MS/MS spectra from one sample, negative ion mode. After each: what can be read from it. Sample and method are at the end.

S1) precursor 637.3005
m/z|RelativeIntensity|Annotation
59.014|0.50|C2H3O2-
61.988|0.56|
71.014|0.36|C3H3O2-
87.009|0.54|C3H3O3-
89.025|0.22|C3H5O3-
277.217|0.86|C18H29O2-
323.098|0.40|C12H19O10-
341.110|1.00|
601.326|0.33|C30H49O12- loss of HCl
637.299|0.25|precursor
Annotation: Ion formula C30H50ClO12-; adduct and structure open. Collision energy 27.5.

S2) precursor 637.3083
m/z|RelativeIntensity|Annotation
59.014|1.00|C2H3O2-
71.014|0.52|C3H3O2-
89.025|0.71|C3H5O3-
101.024|0.34|C4H5O3-
113.025|0.21|C5H5O3-
115.040|0.25|C5H7O3-
119.035|0.34|C4H7O4-
133.030|0.10|C8H5O2-
179.056|0.30|C6H11O6-
577.284|0.19|
Annotation: Best ion formula, uncertain: C29H49O15-. Collision energy 27.5.

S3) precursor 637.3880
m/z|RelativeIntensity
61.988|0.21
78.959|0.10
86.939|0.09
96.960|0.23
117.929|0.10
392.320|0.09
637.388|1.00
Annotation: No annotation. Collision energy 27.5.

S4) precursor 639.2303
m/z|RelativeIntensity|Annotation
121.030|0.19|C7H5O2-
255.066|0.05|C15H11O4-
267.067|0.06|C16H11O4-
269.082|0.04|
300.101|0.19|C17H16O5-•
312.101|0.25|C18H16O5-•
315.124|1.00|C18H19O5-
316.127|0.06|
327.124|0.45|C19H19O5-
639.234|0.07|precursor
Annotation: Ion C30H39O15-, likely [M-H]- of C30H40O15; structure open. Likely class: 2-arylbenzofuran flavonoids. Collision energy 27.5.

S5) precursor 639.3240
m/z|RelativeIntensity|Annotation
59.014|0.60|C2H3O2-
61.988|0.53|
71.014|0.58|C3H3O2-
73.030|0.15|C3H5O2-
85.030|0.24|C4H5O2-
89.025|0.30|C3H5O3-
101.025|0.40|C4H5O3-
113.025|0.22|C5H5O3-
417.250|0.32|C21H37O8-
579.302|1.00|C27H47O13- loss of C2H4O2
Annotation: Ion formula C29H51O15-; adduct and structure open. Collision energy 27.5.

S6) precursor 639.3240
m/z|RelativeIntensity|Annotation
59.014|0.51|C2H3O2-
71.014|0.48|C3H3O2-
85.030|0.17|C4H5O2-
89.025|0.30|C3H5O3-
101.024|0.41|C4H5O3-
113.025|0.16|C5H5O3-
119.035|0.14|C4H7O4-
179.056|0.18|C6H11O6-
417.250|0.27|C21H37O8-
579.303|1.00|C27H47O13- loss of C2H4O2
Annotation: Ion formula C29H51O15-; adduct and structure open. Collision energy 27.5.

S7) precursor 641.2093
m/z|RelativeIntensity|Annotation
109.030|0.25|C6H5O2-
123.045|0.16|C7H7O2-
125.025|0.17|C6H5O3-
137.024|0.09|C7H5O3-
151.040|0.08|C8H7O3-
179.035|0.07|C9H7O4-
203.071|0.12|C12H11O3-
205.050|0.08|C11H9O4-
245.082|0.18|C14H13O4-
289.072|1.00|C15H13O6-
Annotation: Best ion formula, uncertain: C29H37O16-. Collision energy 27.5.

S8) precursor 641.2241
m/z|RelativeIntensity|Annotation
61.988|0.32|
71.014|0.16|C3H3O2-
93.035|0.63|C6H5O-
137.025|0.80|C7H5O3-
269.082|0.16|C16H13O4-
281.067|0.75|C13H13O7-
311.093|0.16|C18H15O5-
314.116|0.21|C18H18O5-•
329.139|0.23|C19H21O5-
641.224|1.00|precursor
Annotation: Ion formula C33H37O13-; adduct and structure open. Collision energy 27.5.

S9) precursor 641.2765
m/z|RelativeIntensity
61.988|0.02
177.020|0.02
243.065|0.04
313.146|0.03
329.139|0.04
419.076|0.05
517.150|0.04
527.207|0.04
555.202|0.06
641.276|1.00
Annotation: Not annotated. Collision energy 27.5.

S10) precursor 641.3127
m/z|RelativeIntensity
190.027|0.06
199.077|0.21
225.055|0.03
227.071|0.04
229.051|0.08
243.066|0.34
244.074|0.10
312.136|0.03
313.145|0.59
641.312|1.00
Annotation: Unknown. Collision energy 27.5.

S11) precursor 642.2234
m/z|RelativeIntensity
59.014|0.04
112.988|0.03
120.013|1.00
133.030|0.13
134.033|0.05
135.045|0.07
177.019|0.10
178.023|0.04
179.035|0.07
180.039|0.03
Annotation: Unassigned. Collision energy 27.5.

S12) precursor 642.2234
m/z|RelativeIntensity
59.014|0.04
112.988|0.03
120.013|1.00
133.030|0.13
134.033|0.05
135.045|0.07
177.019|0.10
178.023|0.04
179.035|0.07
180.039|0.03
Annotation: Unknown. Collision energy 27.5.

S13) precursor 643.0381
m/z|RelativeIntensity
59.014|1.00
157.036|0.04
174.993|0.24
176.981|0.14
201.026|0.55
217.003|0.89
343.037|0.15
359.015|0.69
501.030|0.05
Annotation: No confident match or formula. Collision energy 27.5.

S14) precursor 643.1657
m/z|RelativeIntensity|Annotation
85.030|0.07|C4H5O2-
88.988|0.04|C2HO4-
125.024|0.05|C6H5O3-
137.024|0.05|C7H5O3-
146.061|0.05|
191.056|1.00|C7H11O6-
192.059|0.04|
289.072|0.11|C15H13O6-
352.105|0.09|
353.083|0.12|C23H13O4-
Annotation: Ion C31H31O15-, likely [M-H]- of C31H32O15; structure open. Collision energy 27.5.

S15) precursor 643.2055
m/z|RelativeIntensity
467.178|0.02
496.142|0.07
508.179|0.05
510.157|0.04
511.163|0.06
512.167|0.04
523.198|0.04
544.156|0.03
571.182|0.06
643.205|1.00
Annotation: Unknown. Collision energy 27.5.

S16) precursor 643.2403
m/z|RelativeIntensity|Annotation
61.988|0.17|
137.024|0.28|C7H5O3-
165.019|1.00|C8H5O4-
179.035|0.20|C9H7O4-
180.043|0.56|C9H8O4-•
181.051|0.22|C9H9O4-
195.066|0.73|C10H11O4-
225.077|0.54|C11H13O5-
417.155|0.27|C22H25O8-
595.219|0.47|C32H35O11- loss of CH4O2
Annotation: Ion formula C33H39O13-; adduct and structure open. Likely class: Furanoid lignans. Collision energy 27.5.

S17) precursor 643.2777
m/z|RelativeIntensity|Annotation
120.082|0.24|C8H10N-
122.061|0.73|C7H8NO-
152.072|0.74|C8H10NO2-
279.115|0.41|C17H15N2O2-
488.184|0.31|C27H26N3O6-
489.190|0.18|C27H27N3O6-•
520.210|0.41|C28H30N3O7-
567.260|0.27|C33H35N4O5- loss of C2H4O3
611.252|1.00|C34H35N4O7- loss of CH4O
643.276|0.27|precursor
Annotation: Ion C35H39N4O8-, likely [M-H]- of C35H40N4O8; structure open. Likely class: Tetrapyrroles and derivatives. Collision energy 27.5.
Possible structures for C35H40N4O8 [M-H]- (probability): C=CC1=C(C)C(Cc2[nH]c(C3c4[nH]c(Cc5[nH]c(C=O)c(C)c5CCO)c(C)c4C(=O)C3C(=O)OC)c(CCC(=O)O)c2C)NC1=O (0.29); other (0.71)

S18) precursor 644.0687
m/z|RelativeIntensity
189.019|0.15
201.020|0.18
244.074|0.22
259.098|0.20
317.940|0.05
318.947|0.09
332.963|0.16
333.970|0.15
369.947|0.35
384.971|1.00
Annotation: Unassigned. Collision energy 27.5.

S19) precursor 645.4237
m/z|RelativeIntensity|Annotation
73.041|0.25|C2H5N2O-
147.045|0.12|C9H7O2-
164.072|0.20|C9H10NO2-
165.104|0.06|C9H13N2O-
186.125|0.31|C8H16N3O2-
226.218|0.06|C14H28NO-
283.240|0.33|C16H31N2O2-
347.209|0.06|
601.398|1.00|C33H53N4O6- loss of C2H4O
645.424|0.44|precursor
Annotation: Ion C35H57N4O7-, likely [M-H]- of C35H58N4O7; structure open. Likely class: Polypeptides. Collision energy 27.5.

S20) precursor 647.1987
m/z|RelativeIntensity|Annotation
61.988|0.53|
134.038|0.43|C8H6O2-•
150.032|0.91|C8H6O3-•
165.056|0.96|C9H9O3-
193.051|1.00|C10H9O4-
195.066|0.65|C10H11O4-
235.061|0.77|C12H11O5-
341.103|0.56|C19H17O6-
389.124|0.77|C20H21O8-
431.134|0.59|C22H23O9-
Annotation: Best ion formula, uncertain: C31H35O15-. Collision energy 27.5.

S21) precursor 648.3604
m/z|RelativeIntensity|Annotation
59.014|0.08|C2H3O2-
61.988|0.12|
71.014|0.07|C3H3O2-
101.024|0.07|C4H5O3-
102.056|0.43|C4H8NO2-
128.036|0.54|C5H6NO3-
146.046|0.38|C5H8NO4-
501.307|0.07|C26H45O9-
519.318|0.07|C26H47O10-
648.361|1.00|precursor
Annotation: Ion formula C31H54NO13-; adduct and structure open. Collision energy 27.5.

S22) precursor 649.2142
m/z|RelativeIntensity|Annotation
136.053|0.09|
149.025|0.24|C8H5O3-
150.032|0.40|C8H6O3-•
151.040|0.10|C8H7O3-
164.048|0.09|
165.056|0.38|C9H9O3-
195.066|0.25|C10H11O4-
343.119|0.49|C19H19O6-
367.118|0.10|C21H19O6-
391.140|1.00|C20H23O8-
Annotation: Best ion formula, uncertain: C31H37O15-. Collision energy 27.5.

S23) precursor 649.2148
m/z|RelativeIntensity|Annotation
57.035|0.10|C3H5O-
71.014|0.07|C3H3O2-
85.030|0.67|C4H5O2-
87.009|0.34|C3H3O3-
111.009|0.58|C5H3O3-
129.020|0.09|C5H5O4-
136.017|0.38|C7H4O3-•
151.040|0.69|C8H7O3-
177.020|0.09|C9H5O4-
357.135|1.00|C20H21O6-
Annotation: Best ion formula, uncertain: C31H37O15-. Collision energy 27.5.

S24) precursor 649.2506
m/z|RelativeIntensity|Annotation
57.035|0.18|C3H5O-
190.027|0.15|C10H6O4-•
243.066|0.73|C14H11O4-
311.129|0.14|C19H19O4-
312.137|0.20|C19H20O4-•
329.139|0.16|C19H21O5-
505.208|1.00|C26H33O10-
547.219|0.96|C28H35O11-
587.251|0.21|C31H39O11- loss of CH2O3
649.251|0.18|precursor
Annotation: Best ion formula, uncertain: C32H41O14-. Collision energy 27.5.

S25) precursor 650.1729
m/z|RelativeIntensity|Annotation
91.019|0.12|
108.022|0.10|
123.045|0.36|C7H7O2-
144.046|0.20|C9H6NO-
146.025|0.09|
152.012|0.08|
153.020|0.05|C7H5O4-
158.061|0.05|C10H8NO-
167.035|1.00|C8H7O4-
650.171|0.15|precursor
Annotation: C29H32NO16- fits the precursor and fragments; [M-H]- of C29H33NO16. Structure not assigned. Collision energy 27.5.

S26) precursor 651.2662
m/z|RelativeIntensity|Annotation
57.035|0.15|C3H5O-
190.028|0.14|C10H6O4-•
243.066|0.54|C14H11O4-
269.046|0.11|C15H9O5-
313.145|0.17|C19H21O4-
331.155|0.20|C19H23O5-
507.224|1.00|C26H35O10-
549.234|0.84|C28H37O11-
589.266|0.21|C31H41O11- loss of CH2O3
651.268|0.16|precursor
Annotation: Ion C32H43O14-, likely [M-H]- of C32H44O14; structure open. Collision energy 27.5.

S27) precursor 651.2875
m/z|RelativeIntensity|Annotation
59.014|0.70|C2H3O2-
61.988|0.15|
69.035|0.17|C4H5O-
71.014|0.35|C3H3O2-
89.025|0.29|C3H5O3-
101.025|0.28|C4H5O3-
113.025|0.44|C5H5O3-
195.139|0.16|C12H19O2-
375.203|1.00|C18H31O8-
651.286|0.90|precursor
Annotation: Best ion formula, uncertain: C29H47O16-. Collision energy 27.5.

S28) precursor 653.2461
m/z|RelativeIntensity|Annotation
59.014|0.20|C2H3O2-
71.014|0.14|C3H3O2-
101.025|0.16|C4H5O3-
149.025|0.28|C8H5O3-
150.032|0.31|C8H6O3-•
165.056|0.24|C9H9O3-
329.140|0.15|C19H21O5-
343.140|0.11|C16H23O8-
491.193|1.00|C25H31O10-
539.214|0.56|C26H35O12-
Annotation: Ion C31H41O15-, likely [M-H]- of C31H42O15; structure open. Collision energy 27.5.

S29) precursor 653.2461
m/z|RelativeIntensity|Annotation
59.014|0.21|C2H3O2-
71.014|0.16|C3H3O2-
88.988|0.34|C2HO4-
101.025|0.12|C4H5O3-
149.025|0.23|C8H5O3-
150.032|0.35|C8H6O3-•
165.056|0.25|C9H9O3-
329.141|0.14|C19H21O5-
491.193|1.00|C25H31O10-
539.214|0.58|C26H35O12-
Annotation: Ion C31H41O15-, likely [M-H]- of C31H42O15; structure open. Collision energy 27.5.

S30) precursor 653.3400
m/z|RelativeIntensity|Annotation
59.014|0.31|C2H3O2-
71.014|0.20|C3H3O2-
85.030|0.06|C4H5O2-
89.025|0.12|C3H5O3-
101.025|0.13|C4H5O3-
113.025|0.07|C5H5O3-
201.113|0.14|C10H17O4-
473.278|0.18|C24H41O9-
491.287|0.11|C24H43O10-
653.341|1.00|precursor
Annotation: Ion formula C30H53O15-; adduct and structure open. Collision energy 27.5.

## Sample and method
Organism listed for the study: Clematis chinensis
Mass spectrometer: Q Exactive
Dataset: Reference metabolome of Clematis chinensis, several tissues, redundant spectra removed
